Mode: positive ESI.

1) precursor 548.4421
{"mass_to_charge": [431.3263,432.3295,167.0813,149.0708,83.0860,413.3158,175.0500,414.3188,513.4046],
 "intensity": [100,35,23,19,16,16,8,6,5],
 "assignment": ["C26H43N2O3+","","C8H11N2O2+","C8H9N2O+","C6H11+","","C9H7N2O2+","","C32H53N2O3+"]}
Annotation?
Likely formula C32H54N2O4 ([M+NH4]+, ion C32H58N3O4+). Estimated probability 0.92. RT = 8.3 min

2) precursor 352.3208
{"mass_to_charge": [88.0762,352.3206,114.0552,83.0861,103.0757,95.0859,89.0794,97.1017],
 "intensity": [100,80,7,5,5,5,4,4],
 "assignment": ["C4H10NO+","precursor","","C6H11+","","C7H11+","","C7H13+"]}
What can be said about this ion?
Level 3: related to FA 18:1 amide of valine, with -CH2O (-30.0106 Da). So [M+H]+ of C22H41NO2. The link is tentative. RT = 8.4 min

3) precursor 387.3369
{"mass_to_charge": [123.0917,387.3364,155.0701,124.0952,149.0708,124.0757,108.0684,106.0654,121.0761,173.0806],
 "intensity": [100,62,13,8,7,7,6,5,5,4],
 "assignment": ["C7H11N2+","precursor","","","C8H9N2O+","C7H10NO+","","C7H8N+","C7H9N2+",""]}
Which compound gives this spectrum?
Likely formula C25H42N2O ([M+H]+, ion C25H43N2O+). Class: Benzene and substituted derivatives. Estimated probability 0.96. RT = 8.2 min

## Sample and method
Sample origin: Homo sapiens
Instrument: Q Exactive
Study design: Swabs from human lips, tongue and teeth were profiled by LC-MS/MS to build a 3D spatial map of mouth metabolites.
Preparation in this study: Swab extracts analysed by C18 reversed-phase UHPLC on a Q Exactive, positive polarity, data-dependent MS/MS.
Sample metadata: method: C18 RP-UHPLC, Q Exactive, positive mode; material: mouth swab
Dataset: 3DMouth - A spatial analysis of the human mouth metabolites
